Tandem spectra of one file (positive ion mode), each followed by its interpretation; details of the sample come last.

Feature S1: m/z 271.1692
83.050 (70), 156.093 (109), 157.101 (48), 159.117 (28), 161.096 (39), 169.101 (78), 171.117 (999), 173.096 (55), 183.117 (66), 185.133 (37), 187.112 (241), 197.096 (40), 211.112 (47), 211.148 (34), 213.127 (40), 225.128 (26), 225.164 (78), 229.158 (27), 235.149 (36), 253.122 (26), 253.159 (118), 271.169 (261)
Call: Composition C18H23O2+; not identified further. (p = 1.00). Observed at 9.6 min.
Assigned peaks: 83.050 C5H7O+; 156.093 C12H12+•; 169.101 C13H13+; 171.117 C13H15+; 183.117 C14H15+; 187.112 C13H15O+; 211.112 C15H15O+; 213.127 C15H17O+; 225.164 C17H21+; 253.159 C18H21O+; 271.169 C18H23O2+ precursor

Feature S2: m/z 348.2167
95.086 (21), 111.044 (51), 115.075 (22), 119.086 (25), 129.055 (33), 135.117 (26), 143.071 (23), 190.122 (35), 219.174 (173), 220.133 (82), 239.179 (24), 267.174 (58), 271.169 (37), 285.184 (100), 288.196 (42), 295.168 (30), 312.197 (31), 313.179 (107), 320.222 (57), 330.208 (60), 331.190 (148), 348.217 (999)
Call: Composition C20H30NO4+; not identified further. (p = 1.00). Observed at 9.7 min.
Assigned peaks: 95.086 C7H11+; 111.044 C6H7O2+; 115.075 C6H11O2+; 119.086 C9H11+; 129.055 C6H9O3+; 135.117 C10H15+; 143.071 C7H11O3+; 190.122 C12H16NO+; 219.174 C15H23O+; 220.133 C13H18NO2+; 239.179 C18H23+; 267.174 C19H23O+; 271.169 C18H23O2+; 288.196 C18H26NO2+; 312.197 C20H26NO2+; 330.208 C20H28NO3+; 348.217 C20H30NO4+ precursor

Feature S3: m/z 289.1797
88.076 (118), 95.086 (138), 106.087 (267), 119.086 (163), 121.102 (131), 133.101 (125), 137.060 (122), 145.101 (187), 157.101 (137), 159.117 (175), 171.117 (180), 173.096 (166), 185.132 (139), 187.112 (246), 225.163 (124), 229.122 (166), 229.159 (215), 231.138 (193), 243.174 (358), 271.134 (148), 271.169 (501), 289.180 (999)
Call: Composition C18H25O3+; not identified further. (p = 0.98). Observed at 9.7 min.
Assigned peaks: 95.086 C7H11+; 119.086 C9H11+; 121.102 C9H13+; 137.060 C8H9O2+; 159.117 C12H15+; 171.117 C13H15+; 185.132 C14H17+; 187.112 C13H15O+; 229.122 C15H17O2+; 229.159 C16H21O+; 231.138 C15H19O2+; 243.174 C17H23O+; 271.169 C18H23O2+; 289.180 C18H25O3+ precursor

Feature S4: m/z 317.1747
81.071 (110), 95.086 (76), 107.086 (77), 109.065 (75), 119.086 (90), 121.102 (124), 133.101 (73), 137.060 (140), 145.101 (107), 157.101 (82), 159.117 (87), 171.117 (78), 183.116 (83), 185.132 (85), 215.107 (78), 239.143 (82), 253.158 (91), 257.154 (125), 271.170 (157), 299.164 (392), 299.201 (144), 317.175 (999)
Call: Composition C19H25O4+; not identified further. (p = 0.99). Observed at 9.7 min.
Assigned peaks: 81.071 C6H9+; 95.086 C7H11+; 107.086 C8H11+; 109.065 C7H9O+; 119.086 C9H11+; 121.102 C9H13+; 137.060 C8H9O2+; 159.117 C12H15+; 171.117 C13H15+; 185.132 C14H17+; 215.107 C14H15O2+; 239.143 C17H19O+; 257.154 C17H21O2+; 271.170 C18H23O2+; 299.164 C19H23O3+; 317.175 C19H25O4+ precursor

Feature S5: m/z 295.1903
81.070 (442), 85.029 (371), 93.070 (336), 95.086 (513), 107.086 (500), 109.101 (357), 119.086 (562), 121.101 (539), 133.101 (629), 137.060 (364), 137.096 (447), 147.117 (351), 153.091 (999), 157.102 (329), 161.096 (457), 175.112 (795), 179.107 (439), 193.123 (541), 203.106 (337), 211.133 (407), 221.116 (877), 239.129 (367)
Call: Composition C17H27O4+; not identified further. (p = 1.00). Observed at 9.7 min.
Assigned peaks: 81.070 C6H9+; 85.029 C4H5O2+; 93.070 C7H9+; 95.086 C7H11+; 107.086 C8H11+; 109.101 C8H13+; 119.086 C9H11+; 121.101 C9H13+; 137.060 C8H9O2+; 137.096 C9H13O+; 147.117 C11H15+; 153.091 C9H13O2+; 161.096 C11H13O+; 175.112 C12H15O+; 179.107 C11H15O2+; 193.123 C12H17O2+; 211.133 C12H19O3+; 239.129 C13H19O4+

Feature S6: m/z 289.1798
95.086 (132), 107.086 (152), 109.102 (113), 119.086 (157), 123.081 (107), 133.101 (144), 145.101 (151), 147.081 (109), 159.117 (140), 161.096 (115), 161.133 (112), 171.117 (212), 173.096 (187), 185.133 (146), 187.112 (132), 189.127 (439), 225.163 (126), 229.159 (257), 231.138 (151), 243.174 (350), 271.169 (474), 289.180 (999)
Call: Composition C18H25O3+; not identified further. (p = 1.00). Observed at 9.8 min.
Assigned peaks: 95.086 C7H11+; 107.086 C8H11+; 109.102 C8H13+; 119.086 C9H11+; 123.081 C8H11O+; 147.081 C10H11O+; 159.117 C12H15+; 161.096 C11H13O+; 161.133 C12H17+; 171.117 C13H15+; 185.133 C14H17+; 187.112 C13H15O+; 189.127 C13H17O+; 225.163 C17H21+; 229.159 C16H21O+; 231.138 C15H19O2+; 243.174 C17H23O+; 271.169 C18H23O2+; 289.180 C18H25O3+ precursor

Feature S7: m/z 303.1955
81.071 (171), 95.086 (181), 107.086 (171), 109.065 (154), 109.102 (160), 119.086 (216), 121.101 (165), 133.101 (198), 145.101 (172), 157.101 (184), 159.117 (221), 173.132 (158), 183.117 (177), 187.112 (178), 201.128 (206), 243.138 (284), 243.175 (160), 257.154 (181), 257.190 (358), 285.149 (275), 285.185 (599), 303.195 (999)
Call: Composition C19H27O3+; not identified further. (p = 1.00). Observed at 9.8 min.
Assigned peaks: 81.071 C6H9+; 95.086 C7H11+; 107.086 C8H11+; 109.065 C7H9O+; 109.102 C8H13+; 119.086 C9H11+; 121.101 C9H13+; 159.117 C12H15+; 173.132 C13H17+; 183.117 C14H15+; 187.112 C13H15O+; 201.128 C14H17O+; 243.138 C16H19O2+; 243.175 C17H23O+; 257.154 C17H21O2+; 285.185 C19H25O2+; 303.195 C19H27O3+ precursor

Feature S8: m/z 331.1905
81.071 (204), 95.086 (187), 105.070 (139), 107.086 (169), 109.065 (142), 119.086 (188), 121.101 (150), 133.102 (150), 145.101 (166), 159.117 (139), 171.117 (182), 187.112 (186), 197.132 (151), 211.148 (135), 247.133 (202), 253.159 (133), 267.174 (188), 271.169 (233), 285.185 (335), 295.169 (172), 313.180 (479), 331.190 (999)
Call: Composition C20H27O4+; not identified further. (p = 1.00). Observed at 9.8 min.
Assigned peaks: 81.071 C6H9+; 95.086 C7H11+; 105.070 C8H9+; 107.086 C8H11+; 109.065 C7H9O+; 119.086 C9H11+; 121.101 C9H13+; 159.117 C12H15+; 171.117 C13H15+; 187.112 C13H15O+; 197.132 C15H17+; 211.148 C16H19+; 247.133 C15H19O3+; 253.159 C18H21O+; 267.174 C19H23O+; 271.169 C18H23O2+; 285.185 C19H25O2+; 295.169 C20H23O2+; 313.180 C20H25O3+; 331.190 C20H27O4+ precursor

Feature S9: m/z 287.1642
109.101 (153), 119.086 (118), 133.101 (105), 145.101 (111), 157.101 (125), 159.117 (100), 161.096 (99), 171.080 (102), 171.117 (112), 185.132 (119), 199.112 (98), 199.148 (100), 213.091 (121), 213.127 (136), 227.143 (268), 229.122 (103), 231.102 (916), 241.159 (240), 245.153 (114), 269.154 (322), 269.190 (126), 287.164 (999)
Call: Composition C18H23O3+; not identified further. (p = 1.00). Observed at 9.9 min.
Assigned peaks: 109.101 C8H13+; 119.086 C9H11+; 159.117 C12H15+; 161.096 C11H13O+; 171.080 C12H11O+; 171.117 C13H15+; 185.132 C14H17+; 199.112 C14H15O+; 199.148 C15H19+; 213.091 C14H13O2+; 213.127 C15H17O+; 227.143 C16H19O+; 231.102 C14H15O3+; 241.159 C17H21O+; 269.154 C18H21O2+; 287.164 C18H23O3+ precursor

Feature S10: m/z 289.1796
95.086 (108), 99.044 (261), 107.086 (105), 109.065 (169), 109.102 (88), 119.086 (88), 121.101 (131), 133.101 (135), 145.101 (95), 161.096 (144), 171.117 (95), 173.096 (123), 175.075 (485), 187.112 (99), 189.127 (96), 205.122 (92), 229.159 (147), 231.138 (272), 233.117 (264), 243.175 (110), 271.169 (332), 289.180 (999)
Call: Composition C18H25O3+; not identified further. (p = 1.00). Observed at 10.0 min.
Assigned peaks: 95.086 C7H11+; 99.044 C5H7O2+; 107.086 C8H11+; 109.065 C7H9O+; 109.102 C8H13+; 119.086 C9H11+; 121.101 C9H13+; 161.096 C11H13O+; 171.117 C13H15+; 175.075 C11H11O2+; 187.112 C13H15O+; 189.127 C13H17O+; 205.122 C13H17O2+; 229.159 C16H21O+; 231.138 C15H19O2+; 233.117 C14H17O3+; 243.175 C17H23O+; 271.169 C18H23O2+; 289.180 C18H25O3+ precursor

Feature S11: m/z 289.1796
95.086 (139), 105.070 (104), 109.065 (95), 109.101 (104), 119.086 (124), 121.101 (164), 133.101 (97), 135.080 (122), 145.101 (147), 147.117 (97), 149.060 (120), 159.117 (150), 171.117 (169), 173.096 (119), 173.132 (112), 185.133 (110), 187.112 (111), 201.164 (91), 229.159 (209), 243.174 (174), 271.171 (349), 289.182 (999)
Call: Composition C18H25O3+; not identified further. (p = 1.00). Observed at 10.1 min.
Assigned peaks: 95.086 C7H11+; 105.070 C8H9+; 109.065 C7H9O+; 109.101 C8H13+; 119.086 C9H11+; 121.101 C9H13+; 135.080 C9H11O+; 147.117 C11H15+; 149.060 C9H9O2+; 159.117 C12H15+; 171.117 C13H15+; 173.132 C13H17+; 185.133 C14H17+; 187.112 C13H15O+; 201.164 C15H21+; 229.159 C16H21O+; 243.174 C17H23O+; 271.171 C18H23O2+; 289.182 C18H25O3+ precursor

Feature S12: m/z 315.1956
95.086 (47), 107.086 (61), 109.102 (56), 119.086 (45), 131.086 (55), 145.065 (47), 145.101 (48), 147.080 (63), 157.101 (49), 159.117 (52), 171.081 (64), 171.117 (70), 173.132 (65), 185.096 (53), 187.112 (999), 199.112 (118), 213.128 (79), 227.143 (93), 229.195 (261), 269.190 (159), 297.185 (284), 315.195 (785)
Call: Composition C20H27O3+; not identified further. (p = 1.00). Observed at 10.1 min.
Assigned peaks: 95.086 C7H11+; 107.086 C8H11+; 109.102 C8H13+; 119.086 C9H11+; 131.086 C10H11+; 145.065 C10H9O+; 147.080 C10H11O+; 159.117 C12H15+; 171.081 C12H11O+; 171.117 C13H15+; 173.132 C13H17+; 185.096 C13H13O+; 187.112 C13H15O+; 199.112 C14H15O+; 213.128 C15H17O+; 227.143 C16H19O+; 229.195 C17H25+; 269.190 C19H25O+; 297.185 C20H25O2+; 315.195 C20H27O3+ precursor

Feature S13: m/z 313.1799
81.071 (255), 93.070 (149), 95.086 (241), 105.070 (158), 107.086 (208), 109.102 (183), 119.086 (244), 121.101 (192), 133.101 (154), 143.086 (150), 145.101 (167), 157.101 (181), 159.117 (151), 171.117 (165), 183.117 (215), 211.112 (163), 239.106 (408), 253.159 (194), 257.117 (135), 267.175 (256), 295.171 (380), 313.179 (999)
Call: Composition C20H25O3+; not identified further. (p = 0.99). Observed at 10.1 min.
Assigned peaks: 81.071 C6H9+; 93.070 C7H9+; 95.086 C7H11+; 105.070 C8H9+; 107.086 C8H11+; 109.102 C8H13+; 119.086 C9H11+; 121.101 C9H13+; 143.086 C11H11+; 159.117 C12H15+; 171.117 C13H15+; 183.117 C14H15+; 211.112 C15H15O+; 239.106 C16H15O2+; 253.159 C18H21O+; 267.175 C19H23O+; 295.171 C20H23O2+; 313.179 C20H25O3+ precursor

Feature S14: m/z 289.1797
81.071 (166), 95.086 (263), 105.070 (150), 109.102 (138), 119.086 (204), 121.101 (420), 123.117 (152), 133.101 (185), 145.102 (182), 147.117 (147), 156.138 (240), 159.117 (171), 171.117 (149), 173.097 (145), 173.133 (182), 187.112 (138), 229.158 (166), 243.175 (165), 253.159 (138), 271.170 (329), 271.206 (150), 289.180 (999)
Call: Composition C18H25O3+; not identified further. (p = 0.99). Observed at 10.2 min.
Assigned peaks: 81.071 C6H9+; 95.086 C7H11+; 105.070 C8H9+; 109.102 C8H13+; 119.086 C9H11+; 121.101 C9H13+; 123.117 C9H15+; 147.117 C11H15+; 159.117 C12H15+; 171.117 C13H15+; 173.133 C13H17+; 187.112 C13H15O+; 243.175 C17H23O+; 253.159 C18H21O+; 271.170 C18H23O2+; 289.180 C18H25O3+ precursor

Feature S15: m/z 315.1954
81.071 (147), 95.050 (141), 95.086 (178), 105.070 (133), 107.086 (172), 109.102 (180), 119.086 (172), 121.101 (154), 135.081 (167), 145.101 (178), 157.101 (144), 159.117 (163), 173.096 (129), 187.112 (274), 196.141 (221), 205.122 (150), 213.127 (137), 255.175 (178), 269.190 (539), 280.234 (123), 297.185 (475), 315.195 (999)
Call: Composition C20H27O3+; not identified further. (p = 1.00). Observed at 10.2 min.
Assigned peaks: 81.071 C6H9+; 95.050 C6H7O+; 95.086 C7H11+; 105.070 C8H9+; 107.086 C8H11+; 109.102 C8H13+; 119.086 C9H11+; 121.101 C9H13+; 135.081 C9H11O+; 159.117 C12H15+; 187.112 C13H15O+; 205.122 C13H17O2+; 255.175 C18H23O+; 269.190 C19H25O+; 297.185 C20H25O2+; 315.195 C20H27O3+ precursor

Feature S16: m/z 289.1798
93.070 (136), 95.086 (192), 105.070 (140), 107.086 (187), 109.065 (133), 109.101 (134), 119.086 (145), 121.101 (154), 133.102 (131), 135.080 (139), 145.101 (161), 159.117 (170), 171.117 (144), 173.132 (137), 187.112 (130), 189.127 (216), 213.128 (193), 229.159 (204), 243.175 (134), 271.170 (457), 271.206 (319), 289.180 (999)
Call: Composition C18H25O3+; not identified further. (p = 1.00). Observed at 10.3 min.
Assigned peaks: 93.070 C7H9+; 95.086 C7H11+; 105.070 C8H9+; 107.086 C8H11+; 109.065 C7H9O+; 109.101 C8H13+; 119.086 C9H11+; 121.101 C9H13+; 135.080 C9H11O+; 159.117 C12H15+; 171.117 C13H15+; 173.132 C13H17+; 187.112 C13H15O+; 189.127 C13H17O+; 213.128 C15H17O+; 229.159 C16H21O+; 243.175 C17H23O+; 271.170 C18H23O2+; 289.180 C18H25O3+ precursor
Possible structures for C18H24O3 [M+H]+ (probability): CC(=O)C=CC=C(C)C=CC1=C(C)C(=O)C(O)CC1(C)C, p=0.30; something else, p=0.70

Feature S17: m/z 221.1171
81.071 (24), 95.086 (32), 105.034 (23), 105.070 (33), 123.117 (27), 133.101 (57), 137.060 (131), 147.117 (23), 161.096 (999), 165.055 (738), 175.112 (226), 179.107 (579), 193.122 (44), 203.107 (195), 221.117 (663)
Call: Composition C13H17O3+; not identified further. (p = 1.00). Observed at 10.4 min.
Assigned peaks: 137.060 C8H9O2+; 161.096 C11H13O+; 165.055 C9H9O3+; 175.112 C12H15O+; 179.107 C11H15O2+; 193.122 C12H17O2+; 203.107 C13H15O2+; 221.117 C13H17O3+ precursor

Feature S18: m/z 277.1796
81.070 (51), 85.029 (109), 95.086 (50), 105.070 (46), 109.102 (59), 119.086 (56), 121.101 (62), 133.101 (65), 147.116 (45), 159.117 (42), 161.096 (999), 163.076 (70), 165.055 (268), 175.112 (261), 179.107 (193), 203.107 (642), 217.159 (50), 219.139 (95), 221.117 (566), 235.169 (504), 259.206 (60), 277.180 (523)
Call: Composition C17H25O3+; not identified further. (p = 1.00). Observed at 10.5 min.
Assigned peaks: 81.070 C6H9+; 85.029 C4H5O2+; 95.086 C7H11+; 105.070 C8H9+; 109.102 C8H13+; 119.086 C9H11+; 121.101 C9H13+; 147.116 C11H15+; 159.117 C12H15+; 161.096 C11H13O+; 163.076 C10H11O2+; 165.055 C9H9O3+; 175.112 C12H15O+; 179.107 C11H15O2+; 203.107 C13H15O2+; 217.159 C15H21O+; 219.139 C14H19O2+; 221.117 C13H17O3+; 235.169 C15H23O2+; 277.180 C17H25O3+ precursor

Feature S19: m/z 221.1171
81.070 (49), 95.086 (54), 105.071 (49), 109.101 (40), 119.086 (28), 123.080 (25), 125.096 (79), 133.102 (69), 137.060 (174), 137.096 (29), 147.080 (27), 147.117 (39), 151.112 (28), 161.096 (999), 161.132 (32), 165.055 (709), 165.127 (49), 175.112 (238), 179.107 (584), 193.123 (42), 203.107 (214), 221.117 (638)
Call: Composition C13H17O3+; not identified further. (p = 1.00). Observed at 10.5 min.
Assigned peaks: 81.070 C6H9+; 95.086 C7H11+; 105.071 C8H9+; 125.096 C8H13O+; 137.060 C8H9O2+; 161.096 C11H13O+; 165.055 C9H9O3+; 165.127 C11H17O+; 175.112 C12H15O+; 179.107 C11H15O2+; 193.123 C12H17O2+; 203.107 C13H15O2+; 221.117 C13H17O3+ precursor

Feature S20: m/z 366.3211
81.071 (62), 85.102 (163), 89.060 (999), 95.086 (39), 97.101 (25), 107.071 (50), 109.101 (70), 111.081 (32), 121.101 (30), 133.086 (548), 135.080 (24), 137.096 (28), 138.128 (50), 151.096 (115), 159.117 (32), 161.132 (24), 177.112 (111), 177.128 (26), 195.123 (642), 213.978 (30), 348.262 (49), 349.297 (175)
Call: Likely formula C19H40O5 ([M+NH4]+, ion C19H44NO5+). (p = 0.96). Observed at 10.6 min.
Assigned peaks: 81.071 C6H9+; 85.102 C6H13+; 107.071 C4H11O3+; 109.101 C8H13+; 151.096 C6H15O4+; 195.123 C8H19O5+
Possible structures for C19H40O5 [M+NH4]+ (probability): 2-[2-[2-(2-undecoxyethoxy)ethoxy]ethoxy]ethanol, CCCCCCCCCCCOCCOCCOCCOCCO, p=0.49; something else, p=0.51

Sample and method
Source given for the study: environmental samples
Instrument: Q Exactive
Preparation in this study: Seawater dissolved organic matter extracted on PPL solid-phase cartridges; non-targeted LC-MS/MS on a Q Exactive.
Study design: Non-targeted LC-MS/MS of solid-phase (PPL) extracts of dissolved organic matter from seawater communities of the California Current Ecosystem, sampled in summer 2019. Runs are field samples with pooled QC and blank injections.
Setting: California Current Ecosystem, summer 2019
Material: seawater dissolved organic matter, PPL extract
Extract: PPL solid-phase extraction
Data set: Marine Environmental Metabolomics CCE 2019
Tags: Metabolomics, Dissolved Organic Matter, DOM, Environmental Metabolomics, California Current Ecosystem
